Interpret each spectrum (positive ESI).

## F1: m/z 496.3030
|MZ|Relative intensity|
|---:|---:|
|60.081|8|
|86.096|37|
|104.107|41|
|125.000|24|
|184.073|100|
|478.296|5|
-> Lipid PC 15:0 (C23H46NO8P, [M+H]+); chains and positions are not fixed. Confidence 0.95. Observed at 4.8 min.
Peaks: 184.073 = C5H15NO4P+ | 125.000 = C2H6O4P+ | 104.107 = C5H14NO+ | 86.096 = C5H12N+ | 60.081 = C3H10N+

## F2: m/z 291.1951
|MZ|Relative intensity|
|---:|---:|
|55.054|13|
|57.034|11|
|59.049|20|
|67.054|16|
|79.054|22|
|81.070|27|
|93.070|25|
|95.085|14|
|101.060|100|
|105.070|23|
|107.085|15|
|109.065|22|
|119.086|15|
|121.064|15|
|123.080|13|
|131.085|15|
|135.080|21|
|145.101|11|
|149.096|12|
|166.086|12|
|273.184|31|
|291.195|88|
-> Level 3: related to the [M+H-H2O]+ ion of Procurcumadiol, CC1=CC(=O)C(=C(C)C)CC2(O)C1CCC2(C)O, with +C3H6O (+58.0419 Da). Ion formula C18H27O3+. The scaffold is a hypothesis. Observed at 4.8 min.
Peaks: 291.195 = precursor | 149.096 = C10H13O+ (loss of C8H14O2) | 145.101 = C11H13+ (loss of C7H14O3) | 135.080 = C9H11O+ (loss of C9H16O2) | 131.085 = C10H11+ (loss of C8H16O3) | 123.080 = C8H11O+ (loss of C10H16O2) | 121.064 = C8H9O+ (loss of C10H18O2) | 119.086 = C9H11+ (loss of C9H16O3) | 109.065 = C7H9O+ (loss of C11H18O2) | 107.085 = C8H11+ (loss of C10H16O3) | 105.070 = C8H9+ (loss of C10H18O3) | 101.060 = C5H9O2+ (loss of C13H18O) | 95.085 = C7H11+ (loss of C11H16O3) | 93.070 = C7H9+ (loss of C11H18O3) | 81.070 = C6H9+ | 79.054 = C6H7+ | 67.054 = C5H7+ | 55.054 = C4H7+

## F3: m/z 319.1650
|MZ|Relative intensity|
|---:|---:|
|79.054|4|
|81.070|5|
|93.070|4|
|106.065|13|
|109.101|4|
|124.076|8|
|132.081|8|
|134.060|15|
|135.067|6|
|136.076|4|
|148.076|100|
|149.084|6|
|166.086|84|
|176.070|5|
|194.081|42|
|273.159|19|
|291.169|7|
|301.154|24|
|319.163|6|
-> Ion C17H23N2O4+, likely [M+H]+ of C17H22N2O4; structure open. Confidence 0.91. Observed at 4.8 min.
Peaks: 319.163 = precursor | 301.154 = C17H21N2O3+ (loss of H2O) | 273.159 = C16H21N2O2+ (loss of CH2O2) | 194.081 = C10H12NO3+ (loss of C7H11NO) | 176.070 = C10H10NO2+ (loss of C7H13NO2) | 166.086 = C9H12NO2+ (loss of C8H11NO2) | 148.076 = C9H10NO+ (loss of C8H13NO3) | 136.076 = C8H10NO+ (loss of C9H13NO3) | 134.060 = C8H8NO+ (loss of C9H15NO3) | 132.081 = C9H10N+ (loss of C8H13NO4) | 124.076 = C7H10NO+ (loss of C10H13NO3) | 109.101 = C8H13+ | 106.065 = C7H8N+ | 93.070 = C7H9+ | 81.070 = C6H9+ | 79.054 = C6H7+

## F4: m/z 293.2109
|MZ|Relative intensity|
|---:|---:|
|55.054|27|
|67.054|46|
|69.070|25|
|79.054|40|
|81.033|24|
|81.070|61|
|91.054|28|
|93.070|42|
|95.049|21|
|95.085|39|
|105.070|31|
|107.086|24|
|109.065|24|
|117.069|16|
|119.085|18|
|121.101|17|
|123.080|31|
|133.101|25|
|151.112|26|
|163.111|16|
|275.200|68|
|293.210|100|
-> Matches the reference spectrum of FA 18:2;O3: C18H32O5, ion [M+H-2H2O]+. Observed at 4.8 min.
Peaks: 293.210 = precursor | 275.200 = C18H27O2+ (loss of H2O) | 163.111 = C11H15O+ (loss of C7H14O2) | 151.112 = C10H15O+ (loss of C8H14O2) | 133.101 = C10H13+ (loss of C8H16O3) | 123.080 = C8H11O+ (loss of C10H18O2) | 121.101 = C9H13+ (loss of C9H16O3) | 119.085 = C9H11+ (loss of C9H18O3) | 117.069 = C9H9+ (loss of C9H20O3) | 109.065 = C7H9O+ (loss of C11H20O2) | 107.086 = C8H11+ (loss of C10H18O3) | 105.070 = C8H9+ (loss of C10H20O3) | 95.085 = C7H11+ (loss of C11H18O3) | 95.049 = C6H7O+ (loss of C12H22O2) | 93.070 = C7H9+ | 91.054 = C7H7+ | 81.070 = C6H9+ | 79.054 = C6H7+ | 69.070 = C5H9+ | 67.054 = C5H7+ | 55.054 = C4H7+

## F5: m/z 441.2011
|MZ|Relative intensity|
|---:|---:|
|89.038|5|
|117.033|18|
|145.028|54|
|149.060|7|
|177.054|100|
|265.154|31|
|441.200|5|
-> C24H28N2O6, [M+H]+: Diferuloyl putrescine or an isomer (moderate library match). c1cc(C=CC(=O)NCCCCNC(=O)C=Cc2ccc(O)c(OC)c2)cc(OC)c1O. Observed at 4.9 min.
Peaks: 441.200 = precursor | 265.154 = C14H21N2O3+ (loss of C10H8O3) | 177.054 = C10H9O3+ | 149.060 = C9H9O2+ | 145.028 = C9H5O2+ | 117.033 = C8H5O+

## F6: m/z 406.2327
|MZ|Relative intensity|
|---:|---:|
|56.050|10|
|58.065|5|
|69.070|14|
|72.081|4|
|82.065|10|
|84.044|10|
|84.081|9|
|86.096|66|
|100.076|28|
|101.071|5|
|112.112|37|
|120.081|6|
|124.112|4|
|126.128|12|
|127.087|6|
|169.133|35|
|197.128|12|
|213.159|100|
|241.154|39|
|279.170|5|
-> Ion C21H32N3O5+, likely [M+H]+ of C21H31N3O5; structure open. Confidence 0.97. Observed at 4.9 min.
Peaks: 279.170 = C15H23N2O3+ (loss of C6H9NO2) | 241.154 = C12H21N2O3+ (loss of C9H11NO2) | 213.159 = C11H21N2O2+ (loss of C10H11NO3) | 197.128 = C10H17N2O2+ | 169.133 = C9H17N2O+ | 127.087 = C6H11N2O+ | 126.128 = C8H16N+ | 124.112 = C8H14N+ | 120.081 = C8H10N+ | 112.112 = C7H14N+ | 101.071 = C4H9N2O+ | 100.076 = C5H10NO+ | 86.096 = C5H12N+ | 84.081 = C5H10N+ | 84.044 = C4H6NO+ | 82.065 = C5H8N+ | 72.081 = C4H10N+ | 69.070 = C5H9+ | 58.065 = C3H8N+ | 56.050 = C3H6N+

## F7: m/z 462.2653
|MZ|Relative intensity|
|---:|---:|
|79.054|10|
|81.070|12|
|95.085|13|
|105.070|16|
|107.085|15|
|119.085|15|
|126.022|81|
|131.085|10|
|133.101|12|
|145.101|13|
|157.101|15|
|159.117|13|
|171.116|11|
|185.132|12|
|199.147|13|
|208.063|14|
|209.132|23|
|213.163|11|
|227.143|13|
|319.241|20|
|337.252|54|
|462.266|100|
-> Level 3: related to the [M+H-2H2O]+ ion of (((7a,12b)-7,12-dihydroxy-24-oxocholan-24-yl)amino)ethanesulfonic acid, CC(CCC(=O)NCCS(=O)(=O)O)C1CCC2C3C(O)CC4CCCCC4(C)C3CC(O)C12C, with -H2 (-2.0157 Da). Ion formula C26H40NO4S+. The formula is firmer than the structure. Observed at 4.9 min.
Peaks: 462.266 = precursor | 337.252 = C24H33O+ (loss of C2H7NO3S) | 319.241 = C24H31+ (loss of C2H9NO4S) | 227.143 = C16H19O+ | 213.163 = C16H21+ | 209.132 = C16H17+ | 208.063 = C7H14NO4S+ | 199.147 = C15H19+ | 185.132 = C14H17+ | 171.116 = C13H15+ | 159.117 = C12H15+ | 157.101 = C12H13+ | 145.101 = C11H13+ | 133.101 = C10H13+ | 131.085 = C10H11+ | 126.022 = C2H8NO3S+ | 119.085 = C9H11+ | 107.085 = C8H11+ | 105.070 = C8H9+ | 95.085 = C7H11+ | 81.070 = C6H9+ | 79.054 = C6H7+

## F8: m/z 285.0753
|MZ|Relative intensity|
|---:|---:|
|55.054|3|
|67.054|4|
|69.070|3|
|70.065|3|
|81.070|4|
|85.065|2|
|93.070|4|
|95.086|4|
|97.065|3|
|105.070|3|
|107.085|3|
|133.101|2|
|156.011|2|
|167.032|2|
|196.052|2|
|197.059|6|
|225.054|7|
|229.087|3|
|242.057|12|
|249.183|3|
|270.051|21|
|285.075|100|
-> C16H13O5+ fits the precursor and fragments; [M+H]+ of C16H12O5. Structure not assigned. Observed at 4.9 min.
Peaks: 285.075 = precursor | 270.051 = C15H10O5+• | 242.057 = C14H10O4+• | 229.087 = C14H13O3+ (loss of C2O2) | 225.054 = C14H9O3+ (loss of C2H4O2) | 197.059 = C13H9O2+ (loss of C3H4O3) | 196.052 = C13H8O2+• | 105.070 = C8H9+ (loss of C8H4O5) | 67.054 = C5H7+ | 55.054 = C4H7+

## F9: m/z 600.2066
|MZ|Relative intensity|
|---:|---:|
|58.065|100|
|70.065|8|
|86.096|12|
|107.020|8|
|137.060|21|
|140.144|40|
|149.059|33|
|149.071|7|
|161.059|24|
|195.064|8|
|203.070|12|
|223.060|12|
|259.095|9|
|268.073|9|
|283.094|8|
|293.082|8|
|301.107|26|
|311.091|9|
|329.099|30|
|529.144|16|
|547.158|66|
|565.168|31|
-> Composition C30H34NO12+; not identified further. Confidence 0.96. Observed at 4.9 min.
Peaks: 565.168 = C30H29O11+ (loss of H2O + NH3) | 547.158 = C30H27O10+ (loss of 2 H2O + NH3) | 311.091 = C18H15O5+ | 301.107 = C17H17O5+ | 223.060 = C11H11O5+ | 203.070 = C12H11O3+ | 195.064 = C10H11O4+ | 161.059 = C10H9O2+ | 149.059 = C9H9O2+ | 137.060 = C8H9O2+

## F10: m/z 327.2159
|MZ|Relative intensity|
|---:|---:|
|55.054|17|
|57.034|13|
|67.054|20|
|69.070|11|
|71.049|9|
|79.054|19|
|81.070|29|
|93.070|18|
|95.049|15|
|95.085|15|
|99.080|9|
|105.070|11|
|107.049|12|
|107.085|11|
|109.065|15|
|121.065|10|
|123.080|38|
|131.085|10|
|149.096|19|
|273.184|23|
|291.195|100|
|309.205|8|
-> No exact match. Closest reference: FA 18:2;O3 ([M+H-H2O]+ 311.2217), shifted by +15.9949 (+O). That gives C18H31O5+. Treat the relationship as a lead only. Observed at 4.9 min.
Peaks: 309.205 = C18H29O4+ (loss of H2O) | 291.195 = C18H27O3+ (loss of 2 H2O) | 273.184 = C18H25O2+ (loss of 3 H2O) | 149.096 = C10H13O+ (loss of C8H18O4) | 131.085 = C10H11+ (loss of C8H20O5) | 123.080 = C8H11O+ | 121.065 = C8H9O+ | 109.065 = C7H9O+ | 107.085 = C8H11+ | 107.049 = C7H7O+ | 105.070 = C8H9+ | 99.080 = C6H11O+ | 95.085 = C7H11+ | 95.049 = C6H7O+ | 93.070 = C7H9+ | 81.070 = C6H9+ | 79.054 = C6H7+ | 71.049 = C4H7O+ | 69.070 = C5H9+ | 67.054 = C5H7+ | 55.054 = C4H7+

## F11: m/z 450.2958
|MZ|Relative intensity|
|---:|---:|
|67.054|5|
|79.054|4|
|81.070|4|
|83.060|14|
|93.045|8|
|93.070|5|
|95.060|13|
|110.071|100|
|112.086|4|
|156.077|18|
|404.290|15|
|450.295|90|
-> Ion C24H40N3O5+, likely [M+H]+ of C24H39N3O5; structure open. Confidence 0.78. Observed at 4.9 min.
Peaks: 450.295 = precursor | 404.290 = C23H38N3O3+ (loss of CH2O2) | 156.077 = C6H10N3O2+ | 112.086 = C5H10N3+ | 110.071 = C5H8N3+ | 95.060 = C5H7N2+ | 93.070 = C7H9+ | 93.045 = C5H5N2+ | 83.060 = C4H7N2+ | 81.070 = C6H9+ | 79.054 = C6H7+ | 67.054 = C5H7+

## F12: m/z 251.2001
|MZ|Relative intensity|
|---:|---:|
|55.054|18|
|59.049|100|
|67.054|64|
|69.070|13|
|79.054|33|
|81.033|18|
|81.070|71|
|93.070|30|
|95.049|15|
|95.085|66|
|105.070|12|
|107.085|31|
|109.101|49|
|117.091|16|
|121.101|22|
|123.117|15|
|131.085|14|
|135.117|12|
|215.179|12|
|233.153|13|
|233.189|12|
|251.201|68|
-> Composition C16H27O2+; not identified further. Confidence 1.00. Observed at 5.0 min.
Peaks: 251.201 = precursor | 233.189 = C16H25O+ (loss of H2O) | 215.179 = C16H23+ (loss of 2 H2O) | 135.117 = C10H15+ (loss of C6H12O2) | 131.085 = C10H11+ (loss of C6H16O2) | 123.117 = C9H15+ (loss of C7H12O2) | 121.101 = C9H13+ (loss of C7H14O2) | 117.091 = C6H13O2+ (loss of C10H14) | 109.101 = C8H13+ (loss of C8H14O2) | 107.085 = C8H11+ (loss of C8H16O2) | 105.070 = C8H9+ (loss of C8H18O2) | 95.085 = C7H11+ (loss of C9H16O2) | 95.049 = C6H7O+ (loss of C10H20O) | 93.070 = C7H9+ (loss of C9H18O2) | 81.070 = C6H9+ (loss of C10H18O2) | 81.033 = C5H5O+ (loss of C11H22O) | 79.054 = C6H7+ (loss of C10H20O2) | 69.070 = C5H9+ (loss of C11H18O2) | 67.054 = C5H7+ (loss of C11H20O2) | 59.049 = C3H7O+ (loss of C13H20O) | 55.054 = C4H7+ (loss of C12H20O2)

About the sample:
Organism: Mus musculus
Mass spectrometer: Q Exactive
Extract: 70% methanol
Material: feces
Genotype: heterozygous Baat knockout
Project: BAAT knockout mouse metabolome
Keywords: Mouse, bile acid, BAAT
MassIVE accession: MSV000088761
